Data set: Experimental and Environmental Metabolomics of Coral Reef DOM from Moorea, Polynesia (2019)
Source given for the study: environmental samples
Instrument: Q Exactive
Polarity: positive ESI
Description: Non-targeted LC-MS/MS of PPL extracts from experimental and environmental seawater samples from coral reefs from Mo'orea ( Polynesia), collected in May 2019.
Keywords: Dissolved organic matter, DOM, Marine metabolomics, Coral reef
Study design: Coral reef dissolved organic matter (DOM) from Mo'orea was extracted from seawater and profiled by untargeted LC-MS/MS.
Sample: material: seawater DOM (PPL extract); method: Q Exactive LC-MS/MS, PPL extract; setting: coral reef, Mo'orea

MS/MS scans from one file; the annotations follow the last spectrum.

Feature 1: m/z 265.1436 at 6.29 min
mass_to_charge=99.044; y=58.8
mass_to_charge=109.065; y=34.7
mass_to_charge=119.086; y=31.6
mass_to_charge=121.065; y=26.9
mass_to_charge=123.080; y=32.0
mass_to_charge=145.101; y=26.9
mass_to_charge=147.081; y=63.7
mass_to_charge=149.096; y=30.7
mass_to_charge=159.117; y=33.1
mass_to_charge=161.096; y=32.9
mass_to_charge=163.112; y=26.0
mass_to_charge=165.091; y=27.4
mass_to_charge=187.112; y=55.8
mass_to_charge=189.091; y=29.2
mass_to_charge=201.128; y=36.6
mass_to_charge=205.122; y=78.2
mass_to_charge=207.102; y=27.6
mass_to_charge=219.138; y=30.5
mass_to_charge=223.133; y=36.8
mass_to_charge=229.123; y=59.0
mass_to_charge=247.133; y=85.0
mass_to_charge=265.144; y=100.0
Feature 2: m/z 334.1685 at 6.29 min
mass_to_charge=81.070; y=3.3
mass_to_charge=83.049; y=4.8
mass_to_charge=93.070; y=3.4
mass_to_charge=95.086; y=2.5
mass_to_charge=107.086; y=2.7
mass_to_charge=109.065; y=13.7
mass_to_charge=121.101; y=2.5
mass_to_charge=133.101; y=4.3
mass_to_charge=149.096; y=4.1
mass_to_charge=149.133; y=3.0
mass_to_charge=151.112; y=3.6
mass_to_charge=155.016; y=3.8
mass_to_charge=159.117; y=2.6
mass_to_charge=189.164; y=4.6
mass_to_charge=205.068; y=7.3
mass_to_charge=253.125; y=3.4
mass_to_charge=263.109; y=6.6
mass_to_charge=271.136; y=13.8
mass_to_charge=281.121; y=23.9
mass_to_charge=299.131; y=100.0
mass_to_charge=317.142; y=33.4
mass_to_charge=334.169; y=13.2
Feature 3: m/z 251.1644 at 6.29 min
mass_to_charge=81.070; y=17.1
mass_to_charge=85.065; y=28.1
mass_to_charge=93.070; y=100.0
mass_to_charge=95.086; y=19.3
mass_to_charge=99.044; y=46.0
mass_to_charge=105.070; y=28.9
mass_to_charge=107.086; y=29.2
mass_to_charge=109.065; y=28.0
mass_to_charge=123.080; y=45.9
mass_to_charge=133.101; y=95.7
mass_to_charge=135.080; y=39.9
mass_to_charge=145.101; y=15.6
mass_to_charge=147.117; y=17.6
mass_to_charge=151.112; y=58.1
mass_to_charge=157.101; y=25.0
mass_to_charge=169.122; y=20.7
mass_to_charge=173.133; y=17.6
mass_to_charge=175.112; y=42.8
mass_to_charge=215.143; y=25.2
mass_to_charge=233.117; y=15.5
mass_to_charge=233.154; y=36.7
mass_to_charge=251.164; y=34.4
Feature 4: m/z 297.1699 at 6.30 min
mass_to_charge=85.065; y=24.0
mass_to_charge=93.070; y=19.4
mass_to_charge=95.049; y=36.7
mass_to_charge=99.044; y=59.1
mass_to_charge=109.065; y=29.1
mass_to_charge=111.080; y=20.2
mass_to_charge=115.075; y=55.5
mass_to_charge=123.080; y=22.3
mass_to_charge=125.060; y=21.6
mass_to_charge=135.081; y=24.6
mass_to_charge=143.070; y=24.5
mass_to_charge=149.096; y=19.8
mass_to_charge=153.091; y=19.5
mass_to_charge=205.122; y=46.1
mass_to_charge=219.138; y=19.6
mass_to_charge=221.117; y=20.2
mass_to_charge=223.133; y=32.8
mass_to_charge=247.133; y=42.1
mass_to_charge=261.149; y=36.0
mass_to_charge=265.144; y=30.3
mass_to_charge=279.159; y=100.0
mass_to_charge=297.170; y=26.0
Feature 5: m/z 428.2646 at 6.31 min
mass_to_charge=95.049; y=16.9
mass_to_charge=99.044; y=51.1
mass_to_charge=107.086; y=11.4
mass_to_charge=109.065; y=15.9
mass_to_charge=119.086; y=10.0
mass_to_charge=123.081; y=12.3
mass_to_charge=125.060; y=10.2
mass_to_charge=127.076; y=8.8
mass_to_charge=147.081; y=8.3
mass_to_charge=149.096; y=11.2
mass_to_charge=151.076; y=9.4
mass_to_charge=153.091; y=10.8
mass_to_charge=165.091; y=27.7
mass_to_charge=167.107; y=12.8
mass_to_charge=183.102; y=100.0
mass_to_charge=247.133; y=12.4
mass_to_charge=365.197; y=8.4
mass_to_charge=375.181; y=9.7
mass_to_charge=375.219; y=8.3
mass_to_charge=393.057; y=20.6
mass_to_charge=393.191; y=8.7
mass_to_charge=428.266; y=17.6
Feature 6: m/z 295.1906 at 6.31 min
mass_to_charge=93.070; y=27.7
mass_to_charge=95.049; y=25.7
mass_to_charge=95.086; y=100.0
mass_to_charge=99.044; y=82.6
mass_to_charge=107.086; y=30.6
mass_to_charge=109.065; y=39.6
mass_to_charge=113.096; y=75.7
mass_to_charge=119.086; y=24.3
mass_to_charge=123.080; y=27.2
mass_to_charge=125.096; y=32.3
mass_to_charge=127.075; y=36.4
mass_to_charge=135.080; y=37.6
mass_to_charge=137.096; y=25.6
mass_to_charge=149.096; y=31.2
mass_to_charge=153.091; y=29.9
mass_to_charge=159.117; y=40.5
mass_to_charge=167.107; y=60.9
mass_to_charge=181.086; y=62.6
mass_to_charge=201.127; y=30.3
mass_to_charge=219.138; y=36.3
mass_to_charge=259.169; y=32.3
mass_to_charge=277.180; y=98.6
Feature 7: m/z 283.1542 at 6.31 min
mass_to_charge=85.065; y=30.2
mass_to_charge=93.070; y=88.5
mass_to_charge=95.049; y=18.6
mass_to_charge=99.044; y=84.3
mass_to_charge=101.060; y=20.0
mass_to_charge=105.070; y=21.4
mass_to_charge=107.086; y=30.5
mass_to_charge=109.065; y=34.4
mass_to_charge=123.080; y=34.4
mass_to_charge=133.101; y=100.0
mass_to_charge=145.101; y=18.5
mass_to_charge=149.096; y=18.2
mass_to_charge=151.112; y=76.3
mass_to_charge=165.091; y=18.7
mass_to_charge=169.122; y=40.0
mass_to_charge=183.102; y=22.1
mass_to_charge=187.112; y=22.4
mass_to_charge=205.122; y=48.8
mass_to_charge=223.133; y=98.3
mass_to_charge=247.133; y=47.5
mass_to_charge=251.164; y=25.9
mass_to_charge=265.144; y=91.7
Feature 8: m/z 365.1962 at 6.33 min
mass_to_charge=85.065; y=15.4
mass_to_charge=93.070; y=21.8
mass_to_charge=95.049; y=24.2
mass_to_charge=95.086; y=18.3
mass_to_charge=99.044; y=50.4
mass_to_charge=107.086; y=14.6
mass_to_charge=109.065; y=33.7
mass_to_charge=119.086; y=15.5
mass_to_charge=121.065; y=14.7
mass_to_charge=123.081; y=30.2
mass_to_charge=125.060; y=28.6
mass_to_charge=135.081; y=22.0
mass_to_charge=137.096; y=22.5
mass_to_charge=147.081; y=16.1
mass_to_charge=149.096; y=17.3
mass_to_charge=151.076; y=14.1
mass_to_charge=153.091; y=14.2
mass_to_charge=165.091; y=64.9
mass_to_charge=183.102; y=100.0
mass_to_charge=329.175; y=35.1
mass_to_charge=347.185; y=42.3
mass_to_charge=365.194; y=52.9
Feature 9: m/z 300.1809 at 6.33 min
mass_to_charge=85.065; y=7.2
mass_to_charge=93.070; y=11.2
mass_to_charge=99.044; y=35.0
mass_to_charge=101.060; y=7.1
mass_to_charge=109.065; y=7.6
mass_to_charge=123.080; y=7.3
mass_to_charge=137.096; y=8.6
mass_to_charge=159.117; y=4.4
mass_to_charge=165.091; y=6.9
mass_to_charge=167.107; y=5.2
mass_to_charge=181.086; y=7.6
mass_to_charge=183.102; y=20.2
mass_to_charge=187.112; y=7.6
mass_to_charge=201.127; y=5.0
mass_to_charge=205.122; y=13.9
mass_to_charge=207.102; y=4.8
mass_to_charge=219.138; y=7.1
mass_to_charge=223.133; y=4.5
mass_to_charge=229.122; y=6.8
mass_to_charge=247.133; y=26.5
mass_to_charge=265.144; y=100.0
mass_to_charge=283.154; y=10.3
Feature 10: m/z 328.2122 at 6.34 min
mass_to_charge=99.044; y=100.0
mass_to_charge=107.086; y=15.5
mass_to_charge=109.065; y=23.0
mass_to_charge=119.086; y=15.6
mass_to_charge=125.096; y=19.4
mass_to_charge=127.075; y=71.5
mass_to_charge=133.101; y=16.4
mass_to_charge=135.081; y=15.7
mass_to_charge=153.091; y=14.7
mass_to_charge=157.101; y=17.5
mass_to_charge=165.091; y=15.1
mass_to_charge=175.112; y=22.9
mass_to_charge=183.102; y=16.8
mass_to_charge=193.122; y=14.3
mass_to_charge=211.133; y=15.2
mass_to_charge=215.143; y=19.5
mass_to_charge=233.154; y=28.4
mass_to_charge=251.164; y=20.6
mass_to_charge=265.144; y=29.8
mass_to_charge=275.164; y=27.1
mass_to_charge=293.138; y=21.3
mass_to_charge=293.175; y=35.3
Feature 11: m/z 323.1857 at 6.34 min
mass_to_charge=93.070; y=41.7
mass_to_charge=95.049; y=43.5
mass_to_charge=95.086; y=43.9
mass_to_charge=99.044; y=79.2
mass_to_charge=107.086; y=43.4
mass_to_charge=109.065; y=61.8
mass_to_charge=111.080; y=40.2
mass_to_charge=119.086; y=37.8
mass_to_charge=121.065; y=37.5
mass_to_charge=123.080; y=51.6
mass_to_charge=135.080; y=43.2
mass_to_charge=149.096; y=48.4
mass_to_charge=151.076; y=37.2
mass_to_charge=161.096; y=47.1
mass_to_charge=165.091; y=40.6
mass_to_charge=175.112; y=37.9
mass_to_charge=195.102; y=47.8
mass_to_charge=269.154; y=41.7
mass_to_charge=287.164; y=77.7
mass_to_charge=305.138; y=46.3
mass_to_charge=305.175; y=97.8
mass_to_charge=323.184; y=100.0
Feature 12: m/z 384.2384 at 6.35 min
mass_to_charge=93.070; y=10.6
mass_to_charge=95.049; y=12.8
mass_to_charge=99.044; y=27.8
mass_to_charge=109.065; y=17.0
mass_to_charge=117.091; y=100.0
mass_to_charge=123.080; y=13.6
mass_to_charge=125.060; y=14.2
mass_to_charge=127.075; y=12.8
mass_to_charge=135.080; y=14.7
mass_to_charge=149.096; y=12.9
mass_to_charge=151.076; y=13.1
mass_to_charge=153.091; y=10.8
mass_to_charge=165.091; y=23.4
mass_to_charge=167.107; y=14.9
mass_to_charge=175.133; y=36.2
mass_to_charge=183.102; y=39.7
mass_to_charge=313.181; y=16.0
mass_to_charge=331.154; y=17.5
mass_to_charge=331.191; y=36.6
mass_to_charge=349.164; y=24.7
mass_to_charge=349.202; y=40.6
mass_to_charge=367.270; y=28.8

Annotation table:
1 (265.1436): The ion is C15H21O4+. Confidence 1.00.
Peak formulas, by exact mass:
m/z 99.044 C5H7O2+
m/z 109.065 C7H9O+
m/z 119.086 C9H11+
m/z 121.065 C8H9O+
m/z 145.101 C11H13+
m/z 147.081 C10H11O+
m/z 159.117 C12H15+
m/z 161.096 C11H13O+
m/z 163.112 C11H15O+
m/z 187.112 C13H15O+ (loss of C2H6O3)
m/z 189.091 C12H13O2+ (loss of C3H8O2)
m/z 201.128 C14H17O+ (loss of CH2O2 + H2O)
m/z 205.122 C13H17O2+ (loss of C2H4O2)
m/z 207.102 C12H15O3+ (loss of C3H6O)
m/z 219.138 C14H19O2+ (loss of CH2O2)
m/z 223.133 C13H19O3+ (loss of C2H2O)
m/z 229.123 C15H17O2+ (loss of 2 H2O)
m/z 247.133 C15H19O3+ (loss of H2O)
m/z 265.144 C15H21O4+ precursor
2 (334.1685): Likely formula C15H24O5S ([M+NH4]+, ion C15H28NO5S+).
Peak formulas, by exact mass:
m/z 83.049 C5H7O+
m/z 109.065 C7H9O+
m/z 189.164 C14H21+
m/z 205.068 C12H13OS+
m/z 271.136 C14H23O3S+ (loss of CH5NO2)
m/z 281.121 C15H21O3S+ (loss of 2 H2O + NH3)
m/z 299.131 C15H23O4S+ (loss of H2O + NH3)
m/z 317.142 C15H25O5S+ (loss of NH3)
m/z 334.169 C15H28NO5S+ precursor
3 (251.1644): The ion is C15H23O3+.
Peak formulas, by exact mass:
m/z 81.070 C6H9+
m/z 85.065 C5H9O+
m/z 93.070 C7H9+
m/z 95.086 C7H11+
m/z 99.044 C5H7O2+
m/z 105.070 C8H9+
m/z 107.086 C8H11+
m/z 109.065 C7H9O+
m/z 145.101 C11H13+
m/z 147.117 C11H15+
m/z 151.112 C10H15O+
m/z 157.101 C12H13+ (loss of C3H10O3)
m/z 169.122 C10H17O2+ (loss of C5H6O)
m/z 173.133 C13H17+ (loss of C2H6O3)
m/z 175.112 C12H15O+ (loss of C3H8O2)
m/z 215.143 C15H19O+ (loss of 2 H2O)
m/z 233.154 C15H21O2+ (loss of H2O)
m/z 251.164 C15H23O3+ precursor
4 (297.1699): The ion is C16H25O5+. Confidence 1.00.
Peak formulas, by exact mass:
m/z 85.065 C5H9O+
m/z 93.070 C7H9+
m/z 95.049 C6H7O+
m/z 99.044 C5H7O2+
m/z 109.065 C7H9O+
m/z 111.080 C7H11O+
m/z 115.075 C6H11O2+
m/z 143.070 C7H11O3+
m/z 205.122 C13H17O2+ (loss of C3H8O3)
m/z 219.138 C14H19O2+ (loss of C2H6O3)
m/z 221.117 C13H17O3+ (loss of C3H8O2)
m/z 223.133 C13H19O3+ (loss of C3H6O2)
m/z 247.133 C15H19O3+ (loss of CH6O2)
m/z 261.149 C16H21O3+ (loss of 2 H2O)
m/z 265.144 C15H21O4+ (loss of CH4O)
m/z 279.159 C16H23O4+ (loss of H2O)
m/z 297.170 C16H25O5+ precursor
5 (428.2646): Likely formula C22H34O7 ([M+NH4]+, ion C22H38NO7+). Confidence 0.94.
Peak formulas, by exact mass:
m/z 95.049 C6H7O+
m/z 99.044 C5H7O2+
m/z 107.086 C8H11+
m/z 109.065 C7H9O+
m/z 119.086 C9H11+
m/z 127.076 C7H11O2+
m/z 147.081 C10H11O+
m/z 151.076 C9H11O2+
m/z 167.107 C10H15O2+
m/z 183.102 C10H15O3+
m/z 365.197 C20H29O6+ (loss of C2H9NO)
m/z 428.266 C22H38NO7+ precursor
6 (295.1906): The ion is C17H27O4+.
Peak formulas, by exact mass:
m/z 93.070 C7H9+
m/z 95.049 C6H7O+
m/z 95.086 C7H11+
m/z 99.044 C5H7O2+
m/z 107.086 C8H11+
m/z 109.065 C7H9O+
m/z 113.096 C7H13O+
m/z 119.086 C9H11+
m/z 125.096 C8H13O+
m/z 127.075 C7H11O2+
m/z 137.096 C9H13O+
m/z 159.117 C12H15+
m/z 167.107 C10H15O2+
m/z 181.086 C10H13O3+
m/z 201.127 C14H17O+ (loss of C3H10O3)
m/z 219.138 C14H19O2+ (loss of C3H8O2)
m/z 259.169 C17H23O2+ (loss of 2 H2O)
m/z 277.180 C17H25O3+ (loss of H2O)
7 (283.1542): The ion is C15H23O5+.
Peak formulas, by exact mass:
m/z 85.065 C5H9O+
m/z 93.070 C7H9+
m/z 95.049 C6H7O+
m/z 99.044 C5H7O2+
m/z 101.060 C5H9O2+
m/z 105.070 C8H9+
m/z 107.086 C8H11+
m/z 109.065 C7H9O+
m/z 145.101 C11H13+
m/z 151.112 C10H15O+
m/z 169.122 C10H17O2+
m/z 183.102 C10H15O3+
m/z 187.112 C13H15O+ (loss of C2H8O4)
m/z 205.122 C13H17O2+ (loss of C2H6O3)
m/z 223.133 C13H19O3+ (loss of C2H4O2)
m/z 247.133 C15H19O3+ (loss of 2 H2O)
m/z 265.144 C15H21O4+ (loss of H2O)
8 (365.1962): The ion is C20H29O6+.
Peak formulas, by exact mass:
m/z 85.065 C5H9O+
m/z 93.070 C7H9+
m/z 95.049 C6H7O+
m/z 95.086 C7H11+
m/z 99.044 C5H7O2+
m/z 107.086 C8H11+
m/z 109.065 C7H9O+
m/z 119.086 C9H11+
m/z 121.065 C8H9O+
m/z 137.096 C9H13O+
m/z 147.081 C10H11O+
m/z 151.076 C9H11O2+
m/z 183.102 C10H15O3+
m/z 329.175 C20H25O4+ (loss of 2 H2O)
m/z 347.185 C20H27O5+ (loss of H2O)
m/z 365.194 C20H29O6+ precursor
9 (300.1809): The ion is C15H26NO5+. Confidence 1.00.
Peak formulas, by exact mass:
m/z 85.065 C5H9O+
m/z 93.070 C7H9+
m/z 99.044 C5H7O2+
m/z 101.060 C5H9O2+
m/z 109.065 C7H9O+
m/z 137.096 C9H13O+
m/z 159.117 C12H15+
m/z 167.107 C10H15O2+
m/z 181.086 C10H13O3+
m/z 183.102 C10H15O3+
m/z 187.112 C13H15O+
m/z 201.127 C14H17O+ (loss of CH9NO4)
m/z 205.122 C13H17O2+ (loss of C2H9NO3)
m/z 207.102 C12H15O3+ (loss of C3H11NO2)
m/z 219.138 C14H19O2+ (loss of CH7NO3)
m/z 223.133 C13H19O3+ (loss of C2H7NO2)
m/z 229.122 C15H17O2+ (loss of H9NO3)
m/z 247.133 C15H19O3+ (loss of 2 H2O + NH3)
m/z 265.144 C15H21O4+ (loss of H2O + NH3)
m/z 283.154 C15H23O5+ (loss of NH3)
10 (328.2122): The ion is C17H30NO5+.
Peak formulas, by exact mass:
m/z 99.044 C5H7O2+
m/z 107.086 C8H11+
m/z 109.065 C7H9O+
m/z 119.086 C9H11+
m/z 125.096 C8H13O+
m/z 127.075 C7H11O2+
m/z 157.101 C12H13+
m/z 175.112 C12H15O+
m/z 183.102 C10H15O3+
m/z 193.122 C12H17O2+
m/z 211.133 C12H19O3+
m/z 215.143 C15H19O+
m/z 233.154 C15H21O2+ (loss of C2H9NO3)
m/z 251.164 C15H23O3+ (loss of C2H7NO2)
m/z 265.144 C15H21O4+ (loss of C2H9NO)
m/z 275.164 C17H23O3+ (loss of 2 H2O + NH3)
m/z 293.175 C17H25O4+ (loss of H2O + NH3)
11 (323.1857): The ion is C18H27O5+. Confidence 0.98.
Peak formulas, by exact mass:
m/z 93.070 C7H9+
m/z 95.049 C6H7O+
m/z 95.086 C7H11+
m/z 99.044 C5H7O2+
m/z 107.086 C8H11+
m/z 109.065 C7H9O+
m/z 111.080 C7H11O+
m/z 119.086 C9H11+
m/z 121.065 C8H9O+
m/z 151.076 C9H11O2+
m/z 161.096 C11H13O+
m/z 175.112 C12H15O+
m/z 195.102 C11H15O3+
m/z 269.154 C18H21O2+ (loss of 3 H2O)
m/z 287.164 C18H23O3+ (loss of 2 H2O)
m/z 305.175 C18H25O4+ (loss of H2O)
m/z 323.184 C18H27O5+ precursor
12 (384.2384): Likely formula C20H30O6 ([M+NH4]+, ion C20H34NO6+). Confidence 0.92.
Peak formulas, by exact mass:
m/z 93.070 C7H9+
m/z 95.049 C6H7O+
m/z 99.044 C5H7O2+
m/z 109.065 C7H9O+
m/z 117.091 C6H13O2+
m/z 127.075 C7H11O2+
m/z 151.076 C9H11O2+
m/z 167.107 C10H15O2+
m/z 175.133 C9H19O3+
m/z 183.102 C10H15O3+
m/z 313.181 C20H25O3+ (loss of H9NO3)
m/z 331.191 C20H27O4+ (loss of 2 H2O + NH3)
m/z 349.202 C20H29O5+ (loss of H2O + NH3)
